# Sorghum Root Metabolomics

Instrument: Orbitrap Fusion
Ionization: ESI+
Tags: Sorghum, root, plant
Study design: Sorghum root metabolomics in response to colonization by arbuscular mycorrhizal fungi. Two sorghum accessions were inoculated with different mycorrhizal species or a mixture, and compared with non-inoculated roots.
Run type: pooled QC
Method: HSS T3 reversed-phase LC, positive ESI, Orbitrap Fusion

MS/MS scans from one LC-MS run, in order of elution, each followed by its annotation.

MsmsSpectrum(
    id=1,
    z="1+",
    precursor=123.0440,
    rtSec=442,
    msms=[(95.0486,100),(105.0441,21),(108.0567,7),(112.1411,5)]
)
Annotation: Likely formula C7H6O2 ([M+H]+, ion C7H7O2+).
Candidates for C7H6O2 [M+H]+, with the chance of each: 0.30 4-hydroxybenzaldehyde, O=Cc1ccc(O)cc1; 0.70 something else

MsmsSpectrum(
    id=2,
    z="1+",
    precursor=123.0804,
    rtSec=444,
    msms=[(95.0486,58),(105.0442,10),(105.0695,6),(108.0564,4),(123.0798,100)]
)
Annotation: Likely formula C8H10O ([M+H]+, ion C8H11O+).
Candidates for C8H10O [M+H]+, with the chance of each: 0.34 4-Ethylphenol, CCc1ccc(O)cc1; 0.08 3-Ethylphenol, CCc1cccc(O)c1; 0.05 Ethyl phenyl ether, CCOc1ccccc1; 0.53 something else

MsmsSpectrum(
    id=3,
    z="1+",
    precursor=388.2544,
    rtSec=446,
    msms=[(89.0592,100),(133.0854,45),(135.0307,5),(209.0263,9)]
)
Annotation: Fragments: 133.0854 C6H13O3+, 89.0592 C4H9O2+. Best structure, with high confidence: Octaethylene glycol, OCCOCCOCCOCCOCCOCCOCCOCCO (C16H34O9, [M+NH4]+).
Candidates for C16H34O9 [M+NH4]+, with the chance of each: 0.90 Octaethylene glycol, OCCOCCOCCOCCOCCOCCOCCOCCO; 0.10 something else

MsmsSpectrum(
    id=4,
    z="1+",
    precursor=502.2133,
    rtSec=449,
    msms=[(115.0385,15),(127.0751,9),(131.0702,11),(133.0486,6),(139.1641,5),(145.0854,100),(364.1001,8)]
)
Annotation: Fragment formulas: 145.0854 C7H13O3+, 115.0385 C5H7O3+. Likely formula C19H32O14 ([M+NH4]+, ion C19H36NO14+).

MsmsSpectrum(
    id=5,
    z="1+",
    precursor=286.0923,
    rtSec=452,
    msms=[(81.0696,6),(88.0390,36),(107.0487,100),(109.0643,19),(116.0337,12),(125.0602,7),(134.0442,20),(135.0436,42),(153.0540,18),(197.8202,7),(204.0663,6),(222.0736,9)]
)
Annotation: Fragments: 135.0436 C8H7O2+, 134.0442 C4H8NO4+, 107.0487 C7H7O+, 88.0390 C3H6NO2+. Composition C12H16NO7+; not identified further.

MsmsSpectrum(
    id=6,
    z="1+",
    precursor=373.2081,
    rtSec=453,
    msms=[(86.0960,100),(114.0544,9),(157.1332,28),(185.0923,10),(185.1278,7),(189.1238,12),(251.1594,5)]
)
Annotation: Fragment formulas: 157.1332 C8H17N2O+, 86.0960 C5H12N+. Likely formula C16H28N4O6 ([M+H]+, ion C16H29N4O6+).

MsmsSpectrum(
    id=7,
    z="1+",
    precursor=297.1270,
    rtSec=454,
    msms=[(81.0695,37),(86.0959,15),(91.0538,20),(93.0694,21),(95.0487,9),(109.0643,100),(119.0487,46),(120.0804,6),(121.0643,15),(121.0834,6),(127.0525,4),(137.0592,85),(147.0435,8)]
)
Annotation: Assigned ions: 137.0592 C8H9O2+, 119.0487 C8H7O+, 109.0643 C7H9O+, 81.0695 C6H9+. Likely formula C14H20N2O3S ([M+H]+, ion C14H21N2O3S+).

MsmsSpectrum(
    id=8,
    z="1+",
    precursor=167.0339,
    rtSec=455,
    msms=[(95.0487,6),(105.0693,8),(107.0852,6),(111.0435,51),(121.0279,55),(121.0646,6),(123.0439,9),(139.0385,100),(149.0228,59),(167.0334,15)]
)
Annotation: Peaks explained: 149.0228 C8H5O3+, 139.0385 C7H7O3+, 121.0279 C7H5O2+. Composition C8H7O4+; not identified further.

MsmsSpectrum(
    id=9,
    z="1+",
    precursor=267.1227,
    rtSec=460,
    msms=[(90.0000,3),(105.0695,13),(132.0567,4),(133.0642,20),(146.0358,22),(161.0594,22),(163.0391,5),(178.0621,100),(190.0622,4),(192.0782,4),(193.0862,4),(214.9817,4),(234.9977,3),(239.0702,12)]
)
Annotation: Main product ions: 163.0391 C9H7O3+, 161.0594 C10H9O2+, 133.0642 C9H9O+, 105.0695 C8H9+. Composition C14H19O5+; not identified further.

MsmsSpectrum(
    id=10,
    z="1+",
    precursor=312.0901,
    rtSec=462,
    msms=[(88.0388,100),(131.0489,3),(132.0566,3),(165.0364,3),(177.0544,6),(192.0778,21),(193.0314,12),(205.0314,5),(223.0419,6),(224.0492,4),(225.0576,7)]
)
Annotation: Best ion formula, uncertain: C14H18NO5S+.

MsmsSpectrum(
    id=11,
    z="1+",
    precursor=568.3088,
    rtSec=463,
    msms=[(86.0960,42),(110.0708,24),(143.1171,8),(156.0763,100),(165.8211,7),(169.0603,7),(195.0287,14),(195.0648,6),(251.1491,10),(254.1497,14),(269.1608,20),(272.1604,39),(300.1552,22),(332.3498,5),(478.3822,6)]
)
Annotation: Peaks explained: 269.1608 C12H21N4O3+, 254.1497 C12H20N3O3+, 156.0763 C6H10N3O2+, 143.1171 C7H15N2O+, 110.0708 C5H8N3+, 86.0960 C5H12N+. Likely formula C25H41N7O8 ([M+H]+, ion C25H42N7O8+).

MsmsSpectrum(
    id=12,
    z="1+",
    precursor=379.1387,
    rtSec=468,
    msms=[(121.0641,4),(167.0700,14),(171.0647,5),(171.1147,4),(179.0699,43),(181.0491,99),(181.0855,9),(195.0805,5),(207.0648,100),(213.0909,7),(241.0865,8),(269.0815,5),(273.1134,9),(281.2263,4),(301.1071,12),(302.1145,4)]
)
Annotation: Assigned ions: 207.0648 C11H11O4+, 181.0491 C9H9O4+, 179.0699 C10H11O3+, 167.0700 C9H11O3+. Likely formula C19H22O8 ([M+H]+, ion C19H23O8+).
Candidates for C19H22O8 [M+H]+, with the chance of each: 0.18 COc1cc(C(=O)C(CO)c2cc(OC)c(O)c(OC)c2)cc(OC)c1O; 0.07 COc1cc(C(=O)C(CO)Oc2c(OC)cccc2OC)cc(OC)c1O; 0.75 something else

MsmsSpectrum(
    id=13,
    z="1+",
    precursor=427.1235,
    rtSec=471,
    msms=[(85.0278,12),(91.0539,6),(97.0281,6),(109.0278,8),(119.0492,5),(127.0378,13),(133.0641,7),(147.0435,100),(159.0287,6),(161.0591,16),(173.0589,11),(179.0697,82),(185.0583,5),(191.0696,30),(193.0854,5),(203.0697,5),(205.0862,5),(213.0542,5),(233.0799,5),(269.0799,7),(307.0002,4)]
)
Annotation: Peaks explained: 191.0696 C11H11O3+, 179.0697 C10H11O3+, 147.0435 C9H7O2+. Composition C19H23O11+; not identified further.

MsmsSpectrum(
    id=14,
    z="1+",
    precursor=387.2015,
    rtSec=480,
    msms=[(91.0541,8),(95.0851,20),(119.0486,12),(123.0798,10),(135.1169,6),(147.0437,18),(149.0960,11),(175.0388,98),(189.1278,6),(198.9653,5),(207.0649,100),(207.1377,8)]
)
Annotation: Fragment formulas: 207.0649 C11H11O4+, 175.0388 C10H7O3+, 147.0437 C9H7O2+, 95.0851 C7H11+. Formula only (level 4): ion C19H31O8+; adduct uncertain.

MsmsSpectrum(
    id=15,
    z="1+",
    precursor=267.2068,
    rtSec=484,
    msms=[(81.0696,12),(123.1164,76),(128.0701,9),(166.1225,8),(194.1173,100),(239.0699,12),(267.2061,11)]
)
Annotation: Assigned ions: 194.1173 C11H16NO2+, 166.1225 C10H16NO+, 128.0701 C6H10NO2+, 123.1164 C9H15+, 81.0696 C6H9+. Composition C15H27N2O2+; not identified further.

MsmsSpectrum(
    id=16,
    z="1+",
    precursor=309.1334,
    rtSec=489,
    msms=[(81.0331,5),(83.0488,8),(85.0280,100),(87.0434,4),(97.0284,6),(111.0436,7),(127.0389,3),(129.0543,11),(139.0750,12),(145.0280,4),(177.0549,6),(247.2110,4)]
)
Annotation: Fragment formulas: 139.0750 C8H11O2+, 129.0543 C6H9O3+, 85.0280 C4H5O2+, 83.0488 C5H7O+. Composition C16H21O6+; not identified further.

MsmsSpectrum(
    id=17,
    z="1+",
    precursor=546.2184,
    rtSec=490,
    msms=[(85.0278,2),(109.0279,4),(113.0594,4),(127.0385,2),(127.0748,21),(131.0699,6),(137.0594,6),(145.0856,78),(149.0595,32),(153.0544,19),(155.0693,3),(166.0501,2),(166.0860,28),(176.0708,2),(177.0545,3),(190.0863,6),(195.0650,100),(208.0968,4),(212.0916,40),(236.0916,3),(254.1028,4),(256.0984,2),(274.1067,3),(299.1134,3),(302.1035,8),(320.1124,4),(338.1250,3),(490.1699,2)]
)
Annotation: Fragments: 212.0916 C10H14NO4+, 195.0650 C10H11O4+, 166.0860 C9H12NO2+, 149.0595 C9H9O2+, 145.0856 C7H13O3+, 127.0748 C7H11O2+. Best ion formula, uncertain: C24H36NO13+.

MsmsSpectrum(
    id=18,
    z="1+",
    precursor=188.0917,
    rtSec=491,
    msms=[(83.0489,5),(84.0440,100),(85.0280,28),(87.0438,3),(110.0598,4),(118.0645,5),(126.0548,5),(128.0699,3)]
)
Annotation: Peaks explained: 126.0548 C6H8NO2+, 85.0280 C4H5O2+, 84.0440 C4H6NO+, 83.0489 C5H7O+. Composition C8H14NO4+; not identified further.
